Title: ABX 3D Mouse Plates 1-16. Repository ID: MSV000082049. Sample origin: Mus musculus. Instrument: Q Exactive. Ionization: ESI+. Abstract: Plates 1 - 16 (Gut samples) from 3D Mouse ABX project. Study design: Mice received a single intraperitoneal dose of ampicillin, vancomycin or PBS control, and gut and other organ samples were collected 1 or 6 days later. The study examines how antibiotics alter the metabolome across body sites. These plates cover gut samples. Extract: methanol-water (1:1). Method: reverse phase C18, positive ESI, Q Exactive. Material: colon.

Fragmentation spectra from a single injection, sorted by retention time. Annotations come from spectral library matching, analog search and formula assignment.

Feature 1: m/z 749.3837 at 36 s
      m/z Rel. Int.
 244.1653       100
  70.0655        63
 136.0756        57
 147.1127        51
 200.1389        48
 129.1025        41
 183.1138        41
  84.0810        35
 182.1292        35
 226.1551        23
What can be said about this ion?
Ion C34H53N8O11+, likely [M+H]+ of C34H52N8O11; structure open. Class: Polypeptides. (p = 0.96).
Fragment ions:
- 70.0655 C4H8N+
- 84.0810 C5H10N+
- 129.1025 C6H13N2O+
- 136.0756 C8H10NO+
- 147.1127 C6H15N2O2+
- 182.1292 C9H16N3O+
- 183.1138 C9H15N2O2+
- 200.1389 C9H18N3O2+
- 226.1551 C11H20N3O2+
- 244.1653 C11H22N3O3+

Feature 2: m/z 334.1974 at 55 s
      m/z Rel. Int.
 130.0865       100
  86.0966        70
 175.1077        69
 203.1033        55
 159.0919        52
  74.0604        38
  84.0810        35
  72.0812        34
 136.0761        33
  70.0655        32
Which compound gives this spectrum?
Ion formula C14H28N3O6+; adduct and structure open. (p = 1.00).
Fragment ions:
- 70.0655 C4H8N+
- 72.0812 C4H10N+
- 74.0604 C3H8NO+
- 84.0810 C5H10N+
- 86.0966 C5H12N+
- 130.0865 C6H12NO2+
- 136.0761 C8H10NO+
- 159.0919 C10H11N2+
- 175.1077 C7H15N2O3+
- 203.1033 C8H15N2O4+

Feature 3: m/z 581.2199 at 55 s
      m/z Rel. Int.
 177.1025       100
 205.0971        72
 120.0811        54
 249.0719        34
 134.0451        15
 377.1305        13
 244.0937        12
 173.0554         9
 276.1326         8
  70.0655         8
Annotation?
Ion C24H33N6O11+, likely [M+H]+ of C24H32N6O11; structure open. Class: Carboxylic acids and derivatives. (p = 0.98).
Fragment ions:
- 70.0655 C4H8N+
- 120.0811 C8H10N+
- 134.0451 C4H8NO4+
- 173.0554 C6H9N2O4+
- 177.1025 C10H13N2O+
- 205.0971 C11H13N2O2+
- 244.0937 C9H14N3O5+
- 249.0719 C8H13N2O7+
- 377.1305 C13H21N4O9+
Structure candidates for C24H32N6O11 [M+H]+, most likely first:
- CC(NC(=O)C(Cc1ccccc1)NC(=O)CN)C(=O)NCC(=O)NC(CC(=O)O)C(=O)NC(CC(=O)O)C(=O)O (in silico) 0.14
- none of these 0.86

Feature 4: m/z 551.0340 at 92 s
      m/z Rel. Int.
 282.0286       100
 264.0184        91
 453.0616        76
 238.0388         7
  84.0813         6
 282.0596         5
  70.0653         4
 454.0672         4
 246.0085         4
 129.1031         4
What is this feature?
No annotation.

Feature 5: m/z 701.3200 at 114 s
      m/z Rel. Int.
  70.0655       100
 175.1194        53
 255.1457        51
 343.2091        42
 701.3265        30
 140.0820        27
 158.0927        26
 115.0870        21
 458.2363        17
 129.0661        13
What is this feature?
Ion C27H45N10O12+, likely [M+H]+ of C27H44N10O12; structure open. (p = 0.95).
Fragment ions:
- 70.0655 C4H8N+
- 115.0870 C5H11N2O+
- 129.0661 C5H9N2O2+
- 140.0820 C6H10N3O+
- 158.0927 C6H12N3O2+
- 175.1194 C6H15N4O2+
- 255.1457 C11H19N4O3+
- 701.3265 C27H45N10O12+ (precursor)
Structure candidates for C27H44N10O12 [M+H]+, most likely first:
- CC(N)C(=O)NCC(=O)NC(CC(=O)O)C(=O)NC(CC(=O)O)C(=O)NC(C)C(=O)N1CCCC1C(=O)NC(CCCN=C(N)N)C(=O)O 0.18
- none of these 0.82

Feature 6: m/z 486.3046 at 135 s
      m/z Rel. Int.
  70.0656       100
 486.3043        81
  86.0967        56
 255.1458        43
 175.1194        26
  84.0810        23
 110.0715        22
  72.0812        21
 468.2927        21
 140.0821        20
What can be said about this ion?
Ion C21H40N7O6+, likely [M+H]+ of C21H39N7O6; structure open. Class: Polypeptides. (p = 0.98).
Fragment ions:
- 70.0656 C4H8N+
- 72.0812 C4H10N+
- 84.0810 C5H10N+
- 86.0967 C5H12N+
- 110.0715 C5H8N3+
- 140.0821 C6H10N3O+
- 175.1194 C6H15N4O2+
- 255.1458 C11H19N4O3+
- 468.2927 C21H38N7O5+ (H2O lost)
- 486.3043 C21H40N7O6+ (precursor)

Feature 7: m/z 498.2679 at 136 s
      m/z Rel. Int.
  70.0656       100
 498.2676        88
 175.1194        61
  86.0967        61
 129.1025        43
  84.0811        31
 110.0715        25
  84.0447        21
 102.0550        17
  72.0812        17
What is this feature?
Ion C21H36N7O7+, likely [M+H]+ of C21H35N7O7; structure open. Class: Polypeptides. (p = 0.91).
Fragment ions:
- 70.0656 C4H8N+
- 72.0812 C4H10N+
- 84.0447 C4H6NO+
- 84.0811 C5H10N+
- 86.0967 C5H12N+
- 102.0550 C4H8NO2+
- 110.0715 C5H8N3+
- 129.1025 C6H13N2O+
- 175.1194 C6H15N4O2+
- 498.2676 C21H36N7O7+ (precursor)

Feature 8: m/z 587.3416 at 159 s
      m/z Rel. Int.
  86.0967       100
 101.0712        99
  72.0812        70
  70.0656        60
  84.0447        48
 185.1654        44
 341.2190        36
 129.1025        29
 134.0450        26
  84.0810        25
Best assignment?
Ion C26H47N6O9+, likely [M+H]+ of C26H46N6O9; structure open. (p = 0.93).
Fragment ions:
- 70.0656 C4H8N+
- 72.0812 C4H10N+
- 84.0447 C4H6NO+
- 84.0810 C5H10N+
- 86.0967 C5H12N+
- 101.0712 C4H9N2O+
- 129.1025 C6H13N2O+
- 134.0450 C4H8NO4+
- 185.1654 C10H21N2O+

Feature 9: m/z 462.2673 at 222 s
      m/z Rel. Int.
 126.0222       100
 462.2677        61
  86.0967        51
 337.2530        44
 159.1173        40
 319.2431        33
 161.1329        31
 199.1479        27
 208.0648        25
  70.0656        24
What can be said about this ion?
Best ion formula, uncertain: C26H40NO4S+. (p = 0.64).
Fragment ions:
- 70.0656 C4H8N+
- 86.0967 C5H12N+
- 126.0222 C2H8NO3S+
- 159.1173 C12H15+
- 161.1329 C12H17+
- 199.1479 C15H19+
- 208.0648 C7H14NO4S+
- 319.2431 C24H31+
- 337.2530 C24H33O+
- 462.2677 C26H40NO4S+ (precursor)

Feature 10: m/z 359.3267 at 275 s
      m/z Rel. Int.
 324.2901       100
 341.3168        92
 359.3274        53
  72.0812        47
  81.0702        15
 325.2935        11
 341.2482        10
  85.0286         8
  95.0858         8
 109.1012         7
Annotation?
Ion C20H43N2O3+, likely [M+H]+ of C20H42N2O3; structure open. (p = 0.99).
Fragment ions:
- 72.0812 C4H10N+
- 81.0702 C6H9+
- 85.0286 C4H5O2+
- 95.0858 C7H11+
- 109.1012 C8H13+
- 324.2901 C20H38NO2+ (H2O + NH3 lost)
- 341.3168 C20H41N2O2+ (H2O lost)
- 359.3274 C20H43N2O3+ (precursor)
Structure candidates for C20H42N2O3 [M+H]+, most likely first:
- NCCCCNC(=O)CCCCCCCCC(O)CCCCCCO (in silico) 0.09
- NCCCCNC(=O)CCCCCCCC(O)CCCCCCCO (in silico) 0.07
- none of these 0.84

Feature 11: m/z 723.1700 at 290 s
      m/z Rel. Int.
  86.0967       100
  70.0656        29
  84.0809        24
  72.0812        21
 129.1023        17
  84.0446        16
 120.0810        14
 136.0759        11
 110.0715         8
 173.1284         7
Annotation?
Best formula C22H34N4O23 as [M+H]+; not identified further.
Fragment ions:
- 70.0656 C4H8N+
- 72.0812 C4H10N+
- 84.0446 C4H6NO+
- 84.0809 C5H10N+
- 86.0967 C5H12N+
- 110.0715 C5H8N3+
- 120.0810 C8H10N+
- 129.1023 C6H13N2O+
- 136.0759 C8H10NO+
- 173.1284 C8H17N2O2+

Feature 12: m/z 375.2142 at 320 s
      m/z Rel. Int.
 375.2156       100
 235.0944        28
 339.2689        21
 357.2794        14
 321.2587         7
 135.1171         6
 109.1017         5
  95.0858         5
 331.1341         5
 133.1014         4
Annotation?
Ion formula C20H32NaO5+; adduct and structure open. (p = 0.92).
Fragment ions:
- 95.0858 C7H11+
- 109.1017 C8H13+
- 133.1014 C10H13+
- 135.1171 C10H15+
- 235.0944 C11H16NaO4+
- 375.2156 C20H32NaO5+ (precursor)
Structure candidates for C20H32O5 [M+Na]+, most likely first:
- Thromboxane A2, CCCCCC(O)C=CC1OC2CC(O2)C1CC=CCCCC(=O)O 0.17
- CC1CCC2C(C)(CO)C(O)CCC2(C)C12CCC1(COC(=O)C1)O2 0.04
- none of these 0.79

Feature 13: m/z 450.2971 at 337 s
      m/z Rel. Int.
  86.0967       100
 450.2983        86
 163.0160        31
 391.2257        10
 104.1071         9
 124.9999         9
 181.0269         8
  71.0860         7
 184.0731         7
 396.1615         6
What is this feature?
Ion formula C22H45NO6P+; adduct and structure open. Class: Glycerophospholipids. (p = 0.98).
Fragment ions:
- 71.0860 C5H11+
- 86.0967 C5H12N+
- 104.1071 C5H14NO+
- 124.9999 C2H6O4P+
- 163.0160 C5H8O4P+
- 181.0269 C5H10O5P+
- 184.0731 C5H15NO4P+
- 391.2257 C19H36O6P+ (C3H9N lost)
- 450.2983 C22H45NO6P+ (precursor)

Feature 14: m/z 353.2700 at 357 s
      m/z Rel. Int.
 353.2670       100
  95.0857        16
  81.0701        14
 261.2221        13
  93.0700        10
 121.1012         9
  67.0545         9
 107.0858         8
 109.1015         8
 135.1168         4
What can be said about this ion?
[M+H]+ of C21H36O4. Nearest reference: MG 18:3; the fit is partial.
Fragment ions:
- 67.0545 C5H7+
- 81.0701 C6H9+
- 93.0700 C7H9+
- 95.0857 C7H11+
- 107.0858 C8H11+
- 109.1015 C8H13+
- 121.1012 C9H13+
- 135.1168 C10H15+
- 261.2221 C18H29O+ (C3H8O3 lost)
- 353.2670 C21H37O4+ (precursor)

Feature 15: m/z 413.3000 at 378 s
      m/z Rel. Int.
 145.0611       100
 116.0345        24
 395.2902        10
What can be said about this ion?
Ion formula C22H41N2O5+; adduct and structure open. Class: Carboxylic acids and derivatives. (p = 0.99).
Fragment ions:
- 116.0345 C4H6NO3+
- 145.0611 C5H9N2O3+
- 395.2902 C22H39N2O4+ (H2O lost)

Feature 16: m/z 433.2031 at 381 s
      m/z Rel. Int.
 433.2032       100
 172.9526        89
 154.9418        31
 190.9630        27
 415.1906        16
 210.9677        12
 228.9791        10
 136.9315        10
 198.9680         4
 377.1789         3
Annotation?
No annotation.

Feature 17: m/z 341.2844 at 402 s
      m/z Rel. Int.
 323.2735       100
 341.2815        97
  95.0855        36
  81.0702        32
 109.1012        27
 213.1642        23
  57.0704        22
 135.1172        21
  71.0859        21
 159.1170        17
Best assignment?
Unassigned.

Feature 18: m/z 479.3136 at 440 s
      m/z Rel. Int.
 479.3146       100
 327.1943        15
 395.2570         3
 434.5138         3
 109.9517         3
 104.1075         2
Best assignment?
Ion formula C29H44NaO4+; adduct and structure open. (p = 0.92).
Fragment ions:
- 327.1943 C19H28NaO3+
- 395.2570 C24H36NaO3+ (C5H8O lost)
- 479.3146 C29H44NaO4+ (precursor)
Structure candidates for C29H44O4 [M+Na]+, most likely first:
- Callystatin A, CCC(C=CC1CC=CC(=O)O1)=CC(C)CC=CC(C)=CC(C)C(=O)C(C)C(O)C(C)CC 0.11
- none of these 0.89

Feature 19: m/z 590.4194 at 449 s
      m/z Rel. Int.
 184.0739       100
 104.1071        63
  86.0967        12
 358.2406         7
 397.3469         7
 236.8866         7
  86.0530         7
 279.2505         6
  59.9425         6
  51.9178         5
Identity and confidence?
Lipid: LPC 23:2 (C31H60NO7P, [M+H]+).
Fragment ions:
- 86.0967 C5H12N+
- 104.1071 C5H14NO+
- 184.0739 C5H15NO4P+
- 397.3469 C28H45O+

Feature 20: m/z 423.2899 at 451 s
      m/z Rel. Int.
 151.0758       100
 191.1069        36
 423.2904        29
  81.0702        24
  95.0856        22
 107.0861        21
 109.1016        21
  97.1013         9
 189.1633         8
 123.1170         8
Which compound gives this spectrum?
Ion formula C28H39O3+; adduct and structure open. (p = 1.00).
Fragment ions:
- 81.0702 C6H9+
- 95.0856 C7H11+
- 97.1013 C7H13+
- 107.0861 C8H11+
- 109.1016 C8H13+
- 123.1170 C9H15+
- 151.0758 C9H11O2+
- 189.1633 C14H21+
- 191.1069 C12H15O2+
- 423.2904 C28H39O3+ (precursor)

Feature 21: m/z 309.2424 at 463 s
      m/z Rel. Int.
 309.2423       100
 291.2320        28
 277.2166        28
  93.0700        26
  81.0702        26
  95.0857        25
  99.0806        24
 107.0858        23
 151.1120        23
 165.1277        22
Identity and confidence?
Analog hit: FA 18:3;O | [M+H]+ | delta +14.0157 | +CH2. So [M+H]+ of C19H32O3. Likely change: one more CH2 (methylated form or homolog). Treat the relationship as a lead only.
Fragment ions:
- 81.0702 C6H9+
- 93.0700 C7H9+
- 95.0857 C7H11+
- 99.0806 C6H11O+
- 107.0858 C8H11+
- 151.1120 C10H15O+
- 165.1277 C11H17O+
- 277.2166 C18H29O2+ (CH4O lost)
- 291.2320 C19H31O2+ (H2O lost)
- 309.2423 C19H33O3+ (precursor)
